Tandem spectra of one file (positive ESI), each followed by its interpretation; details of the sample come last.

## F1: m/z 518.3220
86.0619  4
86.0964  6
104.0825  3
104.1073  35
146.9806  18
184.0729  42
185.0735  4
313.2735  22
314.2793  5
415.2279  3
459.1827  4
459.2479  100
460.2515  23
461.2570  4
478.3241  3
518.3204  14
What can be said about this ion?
C24H50NO7P, [M+Na]+: LPC 16:0 or an isomer (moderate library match). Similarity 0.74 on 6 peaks. RT 7.0 min.
Assigned peaks: m/z 518.3204 C24H50NNaO7P+ precursor | m/z 459.2479 C21H41NaO7P+ loss of C3H9N | m/z 313.2735 C19H37O3+ | m/z 146.9806 C2H5NaO4P+ | m/z 104.1073 C5H14NO+ | m/z 86.0964 C5H12N+

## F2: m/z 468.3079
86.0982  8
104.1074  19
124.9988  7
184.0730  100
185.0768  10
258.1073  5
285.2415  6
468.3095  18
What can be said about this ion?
lysophosphatidylcholine; LPC 14:0; C22H46NO7P; [M+H]+. RT 6.4 min.
Assigned peaks: m/z 468.3095 C22H47NO7P+ precursor | m/z 285.2415 C17H33O3+ loss of C5H14NO4P | m/z 184.0730 C5H15NO4P+ | m/z 124.9988 C2H6O4P+ | m/z 104.1074 C5H14NO+

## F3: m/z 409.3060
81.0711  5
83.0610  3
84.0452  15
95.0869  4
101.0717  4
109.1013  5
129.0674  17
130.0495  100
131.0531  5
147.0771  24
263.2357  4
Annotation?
[M+H]+ of FA 18:2 amide of glutamine, C23H40N2O4; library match, given at the level the spectrum supports. RT 7.2 min.
Assigned peaks: m/z 263.2357 C18H31O+ loss of C5H10N2O3 | m/z 147.0771 C5H11N2O3+ | m/z 130.0495 C5H8NO3+ | m/z 109.1013 C8H13+ | m/z 101.0717 C4H9N2O+ | m/z 84.0452 C4H6NO+ | m/z 83.0610 C4H7N2+

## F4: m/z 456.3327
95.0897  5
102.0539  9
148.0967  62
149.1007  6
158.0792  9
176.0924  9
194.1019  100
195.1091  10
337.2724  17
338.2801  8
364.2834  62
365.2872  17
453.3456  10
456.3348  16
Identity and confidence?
Likely formula C25H45NO6 ([M+H]+, ion C25H46NO6+). (p = 0.91). RT 6.9 min.
Assigned peaks: m/z 456.3348 C25H46NO6+ precursor | m/z 364.2834 C22H38NO3+ loss of C3H8O3 | m/z 337.2724 C21H37O3+ loss of C4H9NO3 | m/z 194.1019 C7H16NO5+ | m/z 176.0924 C7H14NO4+ | m/z 148.0967 C6H14NO3+ | m/z 102.0539 C4H8NO2+

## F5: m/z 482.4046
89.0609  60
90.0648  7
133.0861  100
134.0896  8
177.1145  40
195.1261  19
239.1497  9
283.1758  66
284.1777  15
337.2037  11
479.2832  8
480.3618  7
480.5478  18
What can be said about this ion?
Ion formula C25H56NO7+; adduct and structure open. (p = 0.93). RT 8.2 min.
Assigned peaks: m/z 283.1758 C12H27O7+ loss of C13H29N | m/z 239.1497 C10H23O6+ | m/z 195.1261 C11H17NO2+•

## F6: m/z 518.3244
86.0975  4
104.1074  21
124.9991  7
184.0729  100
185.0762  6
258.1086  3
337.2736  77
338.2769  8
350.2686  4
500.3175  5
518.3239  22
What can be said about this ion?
LPC 18:3, C26H48NO7P, [M+H]+; lysophosphatidylcholine by its class-specific fragments. RT 6.6 min.
Assigned peaks: m/z 518.3239 C26H49NO7P+ precursor | m/z 337.2736 C21H37O3+ loss of C5H12NO4P | m/z 184.0729 C5H15NO4P+ | m/z 124.9991 C2H6O4P+ | m/z 104.1074 C5H14NO+

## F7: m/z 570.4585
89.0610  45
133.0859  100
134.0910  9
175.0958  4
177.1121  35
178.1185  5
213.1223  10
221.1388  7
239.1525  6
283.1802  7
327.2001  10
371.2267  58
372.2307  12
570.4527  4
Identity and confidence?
Likely formula C29H60O9 ([M+NH4]+, ion C29H64NO9+). Class: Organooxygen compounds. (p = 0.94). RT 8.1 min.
Structure candidates for C29H60O9 [M+NH4]+, most likely first: CCCCCCCCCCCC(C)OCCOCCOCCOCCOCCOCCOCCOCCO, p=26% | CCCCCCCCCCCCCOCCOCCOCCOCCOCCOCCOCCOCCO, p=14% | CCCCCCCCCCC(CC)OCCOCCOCCOCCOCCOCCOCCOCCO (in silico), p=4% | CCCCCCC(CCCCCC)OCCOCCOCCOCCOCCOCCOCCOCCO (in silico), p=3% | something else, p=53%
Assigned peaks: m/z 570.4527 C29H64NO9+ precursor | m/z 371.2267 C16H35O9+ loss of C13H29N | m/z 327.2001 C14H31O8+ | m/z 221.1388 C10H21O5+ | m/z 177.1121 C8H17O4+ | m/z 133.0859 C6H13O3+

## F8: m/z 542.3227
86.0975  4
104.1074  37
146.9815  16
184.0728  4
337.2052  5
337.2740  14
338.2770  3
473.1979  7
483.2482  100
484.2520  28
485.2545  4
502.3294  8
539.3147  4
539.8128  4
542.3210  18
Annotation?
Likely formula C26H50NO7P ([M+Na]+, ion C26H50NNaO7P+). Class: Glycerophospholipids. (p = 0.99). RT 6.8 min.
Assigned peaks: m/z 502.3294 C26H49NO6P+ loss of HNaO | m/z 483.2482 C23H41NaO7P+ loss of C3H9N | m/z 337.2740 C21H37O3+ | m/z 146.9815 C2H5NaO4P+ | m/z 104.1074 C5H14NO+

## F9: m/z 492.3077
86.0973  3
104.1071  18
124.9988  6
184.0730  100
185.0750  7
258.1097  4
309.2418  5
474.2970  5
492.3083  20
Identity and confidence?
LPC 16:2, C24H46NO7P, [M+H]+; lysophosphatidylcholine by its class-specific fragments. RT 6.3 min.
Assigned peaks: m/z 492.3083 C24H47NO7P+ precursor | m/z 474.2970 C24H45NO6P+ loss of H2O | m/z 309.2418 C19H33O3+ loss of C5H14NO4P | m/z 184.0730 C5H15NO4P+ | m/z 124.9988 C2H6O4P+ | m/z 104.1071 C5H14NO+

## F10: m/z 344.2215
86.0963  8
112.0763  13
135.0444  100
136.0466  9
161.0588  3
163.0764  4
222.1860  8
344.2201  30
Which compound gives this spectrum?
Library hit: Piperolein B; C21H29NO3; [M+H]+; O=C(CCCCCCC=Cc1ccc2c(c1)OCO2)N1CCCCC1. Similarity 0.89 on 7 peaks. RT 7.4 min.
Assigned peaks: m/z 344.2201 C21H30NO3+ precursor | m/z 135.0444 C8H7O2+ | m/z 112.0763 C6H10NO+ from *C(=O)N1CCCCC1 | m/z 86.0963 C5H12N+ from *N1CCCCC1

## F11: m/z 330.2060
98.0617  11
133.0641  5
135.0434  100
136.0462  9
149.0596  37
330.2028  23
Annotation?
Ion formula C20H28NO3+; adduct and structure open. (p = 1.00). RT 6.9 min.
Assigned peaks: m/z 330.2028 C20H28NO3+ precursor | m/z 149.0596 C9H9O2+ loss of C11H19NO | m/z 135.0434 C8H7O2+ loss of C12H21NO | m/z 133.0641 C9H9O+ loss of C11H19NO2

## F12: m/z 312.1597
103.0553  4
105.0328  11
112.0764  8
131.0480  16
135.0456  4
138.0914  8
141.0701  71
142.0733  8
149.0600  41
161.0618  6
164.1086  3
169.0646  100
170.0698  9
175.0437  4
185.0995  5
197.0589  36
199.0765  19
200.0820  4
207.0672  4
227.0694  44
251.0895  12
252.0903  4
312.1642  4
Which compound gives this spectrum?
Ion formula C19H22NO3+; adduct and structure open. Class: Benzodioxoles. (p = 1.00). RT 6.5 min.
Assigned peaks: m/z 227.0694 C14H11O3+ loss of C5H11N | m/z 197.0589 C13H9O2+ loss of C6H13NO | m/z 169.0646 C12H9O+ loss of C7H13NO2 | m/z 149.0600 C9H9O2+ loss of C10H13NO | m/z 141.0701 C11H9+ loss of C8H13NO3 | m/z 138.0914 C8H12NO+ loss of C11H10O2 | m/z 112.0764 C6H10NO+ | m/z 105.0328 C7H5O+

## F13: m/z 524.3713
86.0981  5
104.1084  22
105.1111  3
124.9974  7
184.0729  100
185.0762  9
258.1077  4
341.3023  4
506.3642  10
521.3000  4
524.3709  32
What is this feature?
lysophosphatidylcholine; LPC 18:0; C26H54NO7P; [M+H]+. RT 7.7 min.
Assigned peaks: m/z 524.3709 C26H55NO7P+ precursor | m/z 184.0729 C5H15NO4P+

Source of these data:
Source given for the study: food metagenome
MS platform: maXis
Study design: Global FoodOmics survey of fruit and vegetable metabolomes from many different foods, extracted with ethanol and profiled by untargeted LC-MS/MS. Each food item is a separate sample, with blanks and a standard mix as controls.
Sample: extract: ethanol; method: dilution 1x
Data set: GFOP - Food - Plate16 fruit/veg
Keywords: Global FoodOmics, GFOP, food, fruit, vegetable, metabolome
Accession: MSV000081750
